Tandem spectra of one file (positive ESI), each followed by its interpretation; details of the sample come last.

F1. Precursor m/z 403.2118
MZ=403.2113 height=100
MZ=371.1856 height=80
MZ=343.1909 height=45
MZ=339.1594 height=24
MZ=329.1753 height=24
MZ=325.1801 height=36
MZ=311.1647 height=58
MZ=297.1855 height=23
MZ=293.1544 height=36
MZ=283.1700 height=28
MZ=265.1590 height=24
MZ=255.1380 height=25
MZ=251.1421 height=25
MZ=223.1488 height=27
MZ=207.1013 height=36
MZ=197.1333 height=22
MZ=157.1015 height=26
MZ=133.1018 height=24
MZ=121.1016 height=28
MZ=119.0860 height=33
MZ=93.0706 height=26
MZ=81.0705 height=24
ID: Ion formula C23H31O6+; adduct and structure open. Confidence 1.00. Elutes at 10.1 min.
Peaks: 403.2113 precursor; 371.1856 C22H27O5+ loss of CH4O; 343.1909 C21H27O4+ loss of C2H4O2; 339.1594 C21H23O4+ loss of C2H8O2; 329.1753 C20H25O4+ loss of C3H6O2; 325.1801 C21H25O3+ loss of C2H6O3; 311.1647 C20H23O3+ loss of C3H8O3; 297.1855 C20H25O2+; 293.1544 C20H21O2+; 283.1700 C19H23O2+; 265.1590 C19H21O+; 255.1380 C17H19O2+; 223.1488 C17H19+; 197.1333 C15H17+; 157.1015 C12H13+; 133.1018 C10H13+; 121.1016 C9H13+; 119.0860 C9H11+; 93.0706 C7H9+; 81.0705 C6H9+

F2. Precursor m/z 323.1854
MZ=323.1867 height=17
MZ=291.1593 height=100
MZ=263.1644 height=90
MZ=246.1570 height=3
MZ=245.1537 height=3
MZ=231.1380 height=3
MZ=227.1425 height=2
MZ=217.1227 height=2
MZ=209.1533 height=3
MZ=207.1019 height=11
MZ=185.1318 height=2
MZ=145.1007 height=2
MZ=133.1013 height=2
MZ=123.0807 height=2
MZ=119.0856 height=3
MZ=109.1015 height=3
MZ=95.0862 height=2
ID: Ion C18H27O5+, likely [M+H]+ of C18H26O5; structure open. Confidence 0.96. Elutes at 10.1 min.
Peaks: 323.1867 precursor; 291.1593 C17H23O4+ loss of CH4O; 263.1644 C16H23O3+ loss of C2H4O2; 207.1019 C12H15O3+

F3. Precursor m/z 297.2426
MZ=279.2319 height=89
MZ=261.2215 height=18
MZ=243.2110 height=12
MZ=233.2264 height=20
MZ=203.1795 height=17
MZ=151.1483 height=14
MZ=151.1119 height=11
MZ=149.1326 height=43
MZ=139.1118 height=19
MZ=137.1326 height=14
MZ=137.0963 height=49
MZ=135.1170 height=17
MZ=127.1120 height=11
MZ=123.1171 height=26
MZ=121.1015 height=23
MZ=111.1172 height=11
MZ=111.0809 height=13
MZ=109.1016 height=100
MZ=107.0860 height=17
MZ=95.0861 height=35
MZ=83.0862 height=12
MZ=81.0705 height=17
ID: Ion C18H33O3+, likely [M+H]+ of C18H32O3; structure open. Confidence 0.76. Elutes at 10.2 min.
Peaks: 279.2319 C18H31O2+ loss of H2O; 261.2215 C18H29O+ loss of 2 H2O; 243.2110 C18H27+ loss of 3 H2O; 233.2264 C17H29+ loss of CH2O2 + H2O; 203.1795 C15H23+ loss of C3H10O3; 151.1483 C11H19+; 151.1119 C10H15O+; 149.1326 C11H17+; 139.1118 C9H15O+; 137.1326 C10H17+; 137.0963 C9H13O+; 135.1170 C10H15+; 127.1120 C8H15O+; 123.1171 C9H15+; 121.1015 C9H13+; 111.1172 C8H15+; 111.0809 C7H11O+; 109.1016 C8H13+; 107.0860 C8H11+; 95.0861 C7H11+; 83.0862 C6H11+; 81.0705 C6H9+

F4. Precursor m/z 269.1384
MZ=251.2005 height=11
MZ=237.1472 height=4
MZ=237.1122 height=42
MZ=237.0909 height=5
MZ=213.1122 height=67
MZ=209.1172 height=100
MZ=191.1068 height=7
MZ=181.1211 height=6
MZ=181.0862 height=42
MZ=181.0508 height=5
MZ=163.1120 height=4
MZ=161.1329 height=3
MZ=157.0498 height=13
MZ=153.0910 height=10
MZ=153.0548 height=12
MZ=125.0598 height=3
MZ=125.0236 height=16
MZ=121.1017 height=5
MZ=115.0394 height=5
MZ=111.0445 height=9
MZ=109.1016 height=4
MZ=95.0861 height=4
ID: Ion C14H21O5+, likely [M+H]+ of C14H20O5; structure open. Confidence 0.95. Elutes at 10.1 min.
Peaks: 237.1122 C13H17O4+ loss of CH4O; 213.1122 C11H17O4+ loss of C3H4O; 209.1172 C12H17O3+ loss of C2H4O2; 191.1068 C12H15O2+ loss of C2H6O3; 181.0862 C10H13O3+ loss of C4H8O2; 181.0508 C9H9O4+ loss of C5H12O; 163.1120 C11H15O+; 157.0498 C7H9O4+; 153.0910 C9H13O2+; 153.0548 C8H9O3+; 125.0236 C6H5O3+; 121.1017 C9H13+; 115.0394 C5H7O3+; 111.0445 C6H7O2+; 109.1016 C8H13+; 95.0861 C7H11+

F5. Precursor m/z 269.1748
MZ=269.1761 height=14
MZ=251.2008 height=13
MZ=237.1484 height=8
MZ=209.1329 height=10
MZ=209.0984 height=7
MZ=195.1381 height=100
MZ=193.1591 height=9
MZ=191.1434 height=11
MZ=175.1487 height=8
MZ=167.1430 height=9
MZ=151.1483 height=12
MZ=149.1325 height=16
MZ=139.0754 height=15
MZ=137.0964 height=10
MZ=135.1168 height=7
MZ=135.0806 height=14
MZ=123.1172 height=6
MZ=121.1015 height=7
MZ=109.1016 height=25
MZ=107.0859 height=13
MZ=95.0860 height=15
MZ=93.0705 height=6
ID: Ion C15H25O4+, likely [M+H]+ of C15H24O4; structure open. Confidence 0.89. Elutes at 9.8 min.
Peaks: 269.1761 precursor; 195.1381 C12H19O2+ loss of C3H6O2; 193.1591 C13H21O+ loss of C2H4O3; 191.1434 C13H19O+ loss of C2H6O3; 175.1487 C13H19+ loss of C2H6O4; 167.1430 C11H19O+; 151.1483 C11H19+; 149.1325 C11H17+; 139.0754 C8H11O2+; 137.0964 C9H13O+; 135.1168 C10H15+; 135.0806 C9H11O+; 123.1172 C9H15+; 121.1015 C9H13+; 109.1016 C8H13+; 107.0859 C8H11+; 95.0860 C7H11+; 93.0705 C7H9+

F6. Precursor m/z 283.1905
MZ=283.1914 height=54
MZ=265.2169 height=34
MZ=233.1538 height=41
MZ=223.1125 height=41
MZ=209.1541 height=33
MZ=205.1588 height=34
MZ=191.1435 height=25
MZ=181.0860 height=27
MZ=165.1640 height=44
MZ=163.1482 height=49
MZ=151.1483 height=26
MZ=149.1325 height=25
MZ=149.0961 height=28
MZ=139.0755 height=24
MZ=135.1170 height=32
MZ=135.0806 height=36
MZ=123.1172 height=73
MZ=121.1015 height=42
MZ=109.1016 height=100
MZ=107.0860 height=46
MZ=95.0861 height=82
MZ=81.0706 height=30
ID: Ion C16H27O4+, likely [M+H]+ of C16H26O4; structure open. Confidence 0.83. Elutes at 10.1 min.
Peaks: 283.1914 precursor; 233.1538 C15H21O2+ loss of CH6O2; 209.1541 C13H21O2+ loss of C3H6O2; 205.1588 C14H21O+ loss of C2H6O3; 191.1435 C13H19O+ loss of C3H8O3; 181.0860 C10H13O3+; 165.1640 C12H21+; 163.1482 C12H19+; 151.1483 C11H19+; 149.1325 C11H17+; 149.0961 C10H13O+; 139.0755 C8H11O2+; 135.1170 C10H15+; 135.0806 C9H11O+; 123.1172 C9H15+; 121.1015 C9H13+; 109.1016 C8H13+; 107.0860 C8H11+; 95.0861 C7H11+; 81.0706 C6H9+

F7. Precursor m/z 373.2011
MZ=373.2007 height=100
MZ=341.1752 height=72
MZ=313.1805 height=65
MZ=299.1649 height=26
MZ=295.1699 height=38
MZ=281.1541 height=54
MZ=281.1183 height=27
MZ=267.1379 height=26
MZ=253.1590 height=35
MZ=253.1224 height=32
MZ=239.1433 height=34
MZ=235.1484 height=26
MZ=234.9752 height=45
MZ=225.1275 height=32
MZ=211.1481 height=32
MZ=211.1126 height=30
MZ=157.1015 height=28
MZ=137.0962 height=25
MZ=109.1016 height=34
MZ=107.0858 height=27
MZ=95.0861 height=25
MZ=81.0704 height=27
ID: Ion formula C22H29O5+; adduct and structure open. Confidence 1.00. Elutes at 10.1 min.
Peaks: 373.2007 precursor; 341.1752 C21H25O4+ loss of CH4O; 313.1805 C20H25O3+ loss of C2H4O2; 299.1649 C19H23O3+ loss of C3H6O2; 295.1699 C20H23O2+ loss of C2H6O3; 281.1541 C19H21O2+ loss of C3H8O3; 253.1590 C18H21O+; 253.1224 C17H17O2+; 239.1433 C17H19O+; 235.1484 C18H19+; 225.1275 C16H17O+; 211.1481 C16H19+; 211.1126 C15H15O+; 157.1015 C12H13+; 137.0962 C9H13O+; 109.1016 C8H13+; 107.0858 C8H11+; 95.0861 C7H11+; 81.0704 C6H9+

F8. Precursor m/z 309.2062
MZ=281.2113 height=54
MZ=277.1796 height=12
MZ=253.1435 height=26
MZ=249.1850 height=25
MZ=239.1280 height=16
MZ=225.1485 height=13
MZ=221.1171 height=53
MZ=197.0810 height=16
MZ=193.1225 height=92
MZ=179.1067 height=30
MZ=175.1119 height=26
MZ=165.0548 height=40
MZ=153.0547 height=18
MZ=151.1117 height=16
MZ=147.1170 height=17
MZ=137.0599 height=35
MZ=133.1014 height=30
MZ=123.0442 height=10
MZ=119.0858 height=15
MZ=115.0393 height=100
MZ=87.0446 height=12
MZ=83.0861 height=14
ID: Ion formula C18H29O4+; adduct and structure open. Confidence 1.00. Elutes at 9.8 min.
Peaks: 281.2113 C17H29O3+ loss of CO; 253.1435 C14H21O4+ loss of C4H8; 249.1850 C16H25O2+ loss of C2H4O2; 239.1280 C13H19O4+ loss of C5H10; 225.1485 C13H21O3+ loss of C5H8O; 221.1171 C13H17O3+ loss of C5H12O; 197.0810 C10H13O4+; 193.1225 C12H17O2+; 179.1067 C11H15O2+; 175.1119 C12H15O+; 165.0548 C9H9O3+; 153.0547 C8H9O3+; 151.1117 C10H15O+; 147.1170 C11H15+; 137.0599 C8H9O2+; 133.1014 C10H13+; 123.0442 C7H7O2+; 119.0858 C9H11+; 115.0393 C5H7O3+; 87.0446 C4H7O2+; 83.0861 C6H11+

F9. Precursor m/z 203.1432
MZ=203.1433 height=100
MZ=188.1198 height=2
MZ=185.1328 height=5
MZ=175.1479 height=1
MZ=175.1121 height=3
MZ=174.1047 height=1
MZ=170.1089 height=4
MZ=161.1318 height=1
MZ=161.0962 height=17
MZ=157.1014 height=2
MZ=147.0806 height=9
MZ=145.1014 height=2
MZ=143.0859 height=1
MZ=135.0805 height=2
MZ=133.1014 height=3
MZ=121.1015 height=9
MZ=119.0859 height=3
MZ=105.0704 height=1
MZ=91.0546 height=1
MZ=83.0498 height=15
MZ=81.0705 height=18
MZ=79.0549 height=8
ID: Ion formula C14H19O+; adduct and structure open. Confidence 1.00. Elutes at 9.9 min.
Peaks: 203.1433 precursor; 188.1198 C13H16O+•; 185.1328 C14H17+ loss of H2O; 175.1479 C13H19+ loss of CO; 175.1121 C12H15O+ loss of C2H4; 170.1089 C13H14+•; 161.0962 C11H13O+ loss of C3H6; 157.1014 C12H13+ loss of C2H6O; 147.0806 C10H11O+ loss of C4H8; 145.1014 C11H13+ loss of C3H6O; 143.0859 C11H11+ loss of C3H8O; 135.0805 C9H11O+ loss of C5H8; 133.1014 C10H13+ loss of C4H6O; 121.1015 C9H13+ loss of C5H6O; 119.0859 C9H11+ loss of C5H8O; 105.0704 C8H9+ loss of C6H10O; 83.0498 C5H7O+; 81.0705 C6H9+; 79.0549 C6H7+

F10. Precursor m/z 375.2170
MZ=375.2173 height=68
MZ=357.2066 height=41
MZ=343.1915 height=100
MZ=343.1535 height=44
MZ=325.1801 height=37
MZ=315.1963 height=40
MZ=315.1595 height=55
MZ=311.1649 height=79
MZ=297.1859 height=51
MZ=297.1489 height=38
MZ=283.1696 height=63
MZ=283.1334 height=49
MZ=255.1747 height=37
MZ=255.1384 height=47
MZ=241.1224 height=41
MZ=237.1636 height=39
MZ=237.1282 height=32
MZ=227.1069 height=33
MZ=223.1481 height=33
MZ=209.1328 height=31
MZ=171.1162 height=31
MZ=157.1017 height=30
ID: Ion formula C22H31O5+; adduct and structure open. Confidence 1.00. Elutes at 10.0 min.
Peaks: 375.2173 precursor; 357.2066 C22H29O4+ loss of H2O; 343.1915 C21H27O4+ loss of CH4O; 325.1801 C21H25O3+ loss of CH6O2; 315.1963 C20H27O3+ loss of C2H4O2; 315.1595 C19H23O4+ loss of C3H8O; 311.1649 C20H23O3+ loss of C2H8O2; 297.1859 C20H25O2+ loss of C2H6O3; 297.1489 C19H21O3+ loss of C3H10O2; 283.1696 C19H23O2+ loss of C3H8O3; 255.1747 C18H23O+; 255.1384 C17H19O2+; 241.1224 C16H17O2+; 227.1069 C15H15O2+; 223.1481 C17H19+; 209.1328 C16H17+; 157.1017 C12H13+

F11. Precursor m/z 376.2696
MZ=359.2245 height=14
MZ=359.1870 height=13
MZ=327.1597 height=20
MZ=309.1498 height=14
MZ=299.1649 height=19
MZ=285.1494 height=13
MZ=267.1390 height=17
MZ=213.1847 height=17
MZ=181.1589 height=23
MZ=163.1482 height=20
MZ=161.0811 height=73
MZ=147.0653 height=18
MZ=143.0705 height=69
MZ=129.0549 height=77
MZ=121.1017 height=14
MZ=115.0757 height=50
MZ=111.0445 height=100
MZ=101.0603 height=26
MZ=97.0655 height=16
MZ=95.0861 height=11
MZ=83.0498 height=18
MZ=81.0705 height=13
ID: Ion C19H38NO6+, likely [M+NH4]+ of C19H34O6; structure open. Confidence 0.96. Elutes at 10.2 min.
Peaks: 181.1589 C12H21O+; 163.1482 C12H19+; 161.0811 C7H13O4+; 147.0653 C6H11O4+; 143.0705 C7H11O3+; 129.0549 C6H9O3+; 121.1017 C9H13+; 115.0757 C6H11O2+; 111.0445 C6H7O2+; 101.0603 C5H9O2+; 97.0655 C6H9O+; 95.0861 C7H11+; 83.0498 C5H7O+; 81.0705 C6H9+

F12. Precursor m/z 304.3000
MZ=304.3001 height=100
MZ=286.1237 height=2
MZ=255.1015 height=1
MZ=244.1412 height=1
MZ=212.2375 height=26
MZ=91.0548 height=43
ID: Benzododecinium, CCCCCCCCCCCC[N+](C)(C)Cc1ccccc1 or a close isomer (C21H38N, [M]+). Confidence 0.97. Elutes at 10.1 min.
Peaks: 304.3001 precursor; 212.2375 C14H30N+ loss of C7H8; 91.0548 C7H7+
Possible structures for C21H38N [M]+ (probability): Benzododecinium, CCCCCCCCCCCC[N+](C)(C)Cc1ccccc1 (0.97); none of these (0.03)

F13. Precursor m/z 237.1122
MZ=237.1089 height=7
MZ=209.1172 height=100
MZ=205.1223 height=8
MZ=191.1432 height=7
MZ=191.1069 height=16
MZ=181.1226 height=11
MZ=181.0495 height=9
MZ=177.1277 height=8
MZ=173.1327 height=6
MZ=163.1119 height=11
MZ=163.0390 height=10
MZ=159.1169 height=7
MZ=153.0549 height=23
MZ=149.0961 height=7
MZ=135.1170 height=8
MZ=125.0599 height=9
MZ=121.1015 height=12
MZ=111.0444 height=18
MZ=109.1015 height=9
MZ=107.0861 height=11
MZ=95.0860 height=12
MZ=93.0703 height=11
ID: Ion formula C13H17O4+; adduct and structure open. Confidence 0.99. Elutes at 10.1 min.
Peaks: 209.1172 C12H17O3+ loss of CO; 191.1069 C12H15O2+ loss of CH2O2; 181.1226 C11H17O2+ loss of C2O2; 181.0495 C9H9O4+ loss of C4H8; 163.1119 C11H15O+ loss of C2H2O3; 163.0390 C9H7O3+ loss of C4H10O; 159.1169 C12H15+ loss of CH2O4; 153.0549 C8H9O3+ loss of C5H8O; 149.0961 C10H13O+ loss of C3H4O3; 135.1170 C10H15+; 125.0599 C7H9O2+; 121.1015 C9H13+; 111.0444 C6H7O2+; 109.1015 C8H13+; 107.0861 C8H11+; 95.0860 C7H11+; 93.0703 C7H9+
Possible structures for C13H16O4 [M+H]+ (probability): CC1(C)CC(=O)C2=C(C1)OC1OC(=O)CC21C (0.11); CC1(C)CC(=O)C2=C(C1)OC1(CCC(=O)O1)C2 (0.06); none of these (0.83)

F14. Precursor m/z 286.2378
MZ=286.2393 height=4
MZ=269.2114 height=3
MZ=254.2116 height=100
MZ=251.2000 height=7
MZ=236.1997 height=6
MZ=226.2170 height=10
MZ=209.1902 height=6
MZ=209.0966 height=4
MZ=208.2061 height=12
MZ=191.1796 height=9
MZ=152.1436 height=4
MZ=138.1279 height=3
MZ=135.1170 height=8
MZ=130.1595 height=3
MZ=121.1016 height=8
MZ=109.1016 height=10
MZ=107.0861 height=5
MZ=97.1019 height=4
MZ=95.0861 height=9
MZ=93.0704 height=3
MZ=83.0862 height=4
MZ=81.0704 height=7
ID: Ion C16H32NO3+, likely [M+H]+ of C16H31NO3; structure open. Confidence 0.98. Elutes at 10.0 min.
Peaks: 286.2393 precursor; 254.2116 C15H28NO2+ loss of CH4O; 226.2170 C14H28NO+ loss of C2H4O2; 209.1902 C14H25O+ loss of C2H7NO2; 208.2061 C14H26N+ loss of C2H6O3; 191.1796 C14H23+ loss of C2H9NO3; 135.1170 C10H15+; 121.1016 C9H13+; 109.1016 C8H13+; 107.0861 C8H11+; 97.1019 C7H13+; 95.0861 C7H11+; 81.0704 C6H9+

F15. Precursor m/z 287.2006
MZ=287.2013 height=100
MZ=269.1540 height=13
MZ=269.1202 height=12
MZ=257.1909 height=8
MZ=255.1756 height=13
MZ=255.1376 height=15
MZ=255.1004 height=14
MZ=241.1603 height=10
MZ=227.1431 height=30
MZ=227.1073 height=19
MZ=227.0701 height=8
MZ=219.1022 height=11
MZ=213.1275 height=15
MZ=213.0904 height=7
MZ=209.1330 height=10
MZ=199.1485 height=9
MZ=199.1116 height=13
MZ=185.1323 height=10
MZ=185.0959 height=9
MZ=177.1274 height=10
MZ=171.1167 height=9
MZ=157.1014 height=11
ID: Ion formula C19H27O2+; adduct and structure open. Confidence 0.99. Elutes at 9.8 min.
Peaks: 287.2013 precursor; 257.1909 C18H25O+ loss of CH2O; 255.1756 C18H23O+ loss of CH4O; 241.1603 C17H21O+ loss of C2H6O; 227.1431 C16H19O+ loss of C3H8O; 213.1275 C15H17O+ loss of C4H10O; 209.1330 C16H17+ loss of C3H10O2; 199.1485 C15H19+ loss of C4H8O2; 199.1116 C14H15O+ loss of C5H12O; 185.1323 C14H17+; 185.0959 C13H13O+; 177.1274 C12H17O+; 171.1167 C13H15+; 157.1014 C12H13+

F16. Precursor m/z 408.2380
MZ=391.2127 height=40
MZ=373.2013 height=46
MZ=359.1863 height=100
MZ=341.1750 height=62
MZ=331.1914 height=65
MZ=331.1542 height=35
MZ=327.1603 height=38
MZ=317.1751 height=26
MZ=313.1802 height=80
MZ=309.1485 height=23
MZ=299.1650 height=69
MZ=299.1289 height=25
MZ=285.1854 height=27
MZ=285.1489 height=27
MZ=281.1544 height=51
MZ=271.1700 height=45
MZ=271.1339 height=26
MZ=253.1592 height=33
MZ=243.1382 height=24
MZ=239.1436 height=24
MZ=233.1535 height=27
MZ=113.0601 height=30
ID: Ion C22H34NO6+, likely [M+NH4]+ of C22H30O6; structure open. Confidence 0.99. Elutes at 9.9 min.
Peaks: 391.2127 C22H31O6+ loss of NH3; 373.2013 C22H29O5+ loss of H2O + NH3; 359.1863 C21H27O5+ loss of CH7NO; 341.1750 C21H25O4+ loss of CH9NO2; 331.1914 C20H27O4+ loss of C2H7NO2; 331.1542 C19H23O5+ loss of C3H11NO; 327.1603 C20H23O4+ loss of C2H11NO2; 317.1751 C19H25O4+ loss of C3H9NO2; 313.1802 C20H25O3+ loss of C2H9NO3; 299.1650 C19H23O3+; 285.1854 C19H25O2+; 281.1544 C19H21O2+; 271.1700 C18H23O2+; 243.1382 C16H19O2+; 233.1535 C15H21O2+; 113.0601 C6H9O2+

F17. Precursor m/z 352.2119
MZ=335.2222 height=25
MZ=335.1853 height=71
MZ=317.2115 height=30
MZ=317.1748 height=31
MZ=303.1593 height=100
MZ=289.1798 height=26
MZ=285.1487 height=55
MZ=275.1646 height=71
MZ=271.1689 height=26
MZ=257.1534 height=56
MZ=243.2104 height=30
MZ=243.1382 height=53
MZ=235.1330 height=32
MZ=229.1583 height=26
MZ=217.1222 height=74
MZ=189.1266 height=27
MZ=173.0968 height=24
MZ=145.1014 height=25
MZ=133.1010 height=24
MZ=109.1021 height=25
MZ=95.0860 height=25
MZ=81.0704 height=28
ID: Ion C19H30NO5+, likely [M+NH4]+ of C19H26O5; structure open. Confidence 0.96. Elutes at 9.9 min.
Peaks: 303.1593 C18H23O4+ loss of CH7NO; 285.1487 C18H21O3+ loss of CH9NO2; 275.1646 C17H23O3+ loss of C2H7NO2; 243.1382 C16H19O2+; 235.1330 C14H19O3+; 217.1222 C14H17O2+; 173.0968 C12H13O+; 145.1014 C11H13+; 133.1010 C10H13+; 109.1021 C8H13+; 95.0860 C7H11+; 81.0704 C6H9+

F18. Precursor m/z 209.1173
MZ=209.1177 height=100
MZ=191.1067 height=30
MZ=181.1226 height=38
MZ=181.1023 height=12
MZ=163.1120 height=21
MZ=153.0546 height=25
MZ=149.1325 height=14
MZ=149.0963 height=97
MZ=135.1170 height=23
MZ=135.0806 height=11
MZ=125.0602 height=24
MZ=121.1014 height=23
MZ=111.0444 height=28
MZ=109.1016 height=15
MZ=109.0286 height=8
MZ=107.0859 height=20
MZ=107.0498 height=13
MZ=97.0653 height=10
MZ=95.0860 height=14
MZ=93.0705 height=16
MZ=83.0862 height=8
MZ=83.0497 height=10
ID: Ion formula C12H17O3+; adduct and structure open. Confidence 1.00. Elutes at 10.1 min.
Peaks: 209.1177 precursor; 191.1067 C12H15O2+ loss of H2O; 181.1226 C11H17O2+ loss of CO; 163.1120 C11H15O+ loss of CH2O2; 153.0546 C8H9O3+ loss of C4H8; 149.0963 C10H13O+ loss of C2H4O2; 135.1170 C10H15+ loss of C2H2O3; 135.0806 C9H11O+ loss of C3H6O2; 125.0602 C7H9O2+ loss of C5H8O; 121.1014 C9H13+ loss of C3H4O3; 111.0444 C6H7O2+ loss of C6H10O; 109.1016 C8H13+; 109.0286 C6H5O2+; 107.0859 C8H11+; 107.0498 C7H7O+; 97.0653 C6H9O+; 95.0860 C7H11+; 93.0705 C7H9+; 83.0862 C6H11+; 83.0497 C5H7O+

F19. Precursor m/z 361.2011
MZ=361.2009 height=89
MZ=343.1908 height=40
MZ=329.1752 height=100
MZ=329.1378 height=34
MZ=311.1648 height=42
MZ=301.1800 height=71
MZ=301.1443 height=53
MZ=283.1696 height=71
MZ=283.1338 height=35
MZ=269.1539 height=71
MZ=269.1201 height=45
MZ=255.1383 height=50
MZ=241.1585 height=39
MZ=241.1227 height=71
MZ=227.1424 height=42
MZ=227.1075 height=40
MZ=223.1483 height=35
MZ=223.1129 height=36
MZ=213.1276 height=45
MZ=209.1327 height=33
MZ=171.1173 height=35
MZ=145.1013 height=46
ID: Ion formula C21H29O5+; adduct and structure open. Confidence 1.00. Elutes at 9.8 min.
Peaks: 361.2009 precursor; 343.1908 C21H27O4+ loss of H2O; 329.1752 C20H25O4+ loss of CH4O; 311.1648 C20H23O3+ loss of CH6O2; 301.1800 C19H25O3+ loss of C2H4O2; 301.1443 C18H21O4+ loss of C3H8O; 283.1696 C19H23O2+ loss of C2H6O3; 283.1338 C18H19O3+ loss of C3H10O2; 269.1539 C18H21O2+ loss of C3H8O3; 255.1383 C17H19O2+; 241.1227 C16H17O2+; 227.1075 C15H15O2+; 223.1483 C17H19+; 213.1276 C15H17O+; 209.1327 C16H17+; 171.1173 C13H15+; 145.1013 C11H13+

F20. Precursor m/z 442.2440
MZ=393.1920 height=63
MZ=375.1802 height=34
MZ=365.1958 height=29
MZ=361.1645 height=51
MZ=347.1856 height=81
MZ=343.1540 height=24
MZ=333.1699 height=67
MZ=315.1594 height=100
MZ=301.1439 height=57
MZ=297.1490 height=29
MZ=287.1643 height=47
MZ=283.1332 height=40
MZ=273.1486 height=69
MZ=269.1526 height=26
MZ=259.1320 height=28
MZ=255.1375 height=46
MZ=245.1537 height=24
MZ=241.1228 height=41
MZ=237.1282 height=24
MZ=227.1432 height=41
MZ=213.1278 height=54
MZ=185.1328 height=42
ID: Ion C22H36NO8+, likely [M+NH4]+ of C22H32O8; structure open. Confidence 0.94. Elutes at 9.8 min.
Peaks: 393.1920 C21H29O7+ loss of CH7NO; 347.1856 C20H27O5+ loss of C2H9NO3; 333.1699 C19H25O5+; 315.1594 C19H23O4+; 297.1490 C19H21O3+; 245.1537 C16H21O2+; 241.1228 C16H17O2+; 237.1282 C17H17O+; 227.1432 C16H19O+; 213.1278 C15H17O+; 185.1328 C14H17+

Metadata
Source given for the study: environmental samples
Mass spectrometer: Q Exactive
Material: seawater dissolved organic matter
Extract: solid-phase extraction, PPL cartridge
Setting: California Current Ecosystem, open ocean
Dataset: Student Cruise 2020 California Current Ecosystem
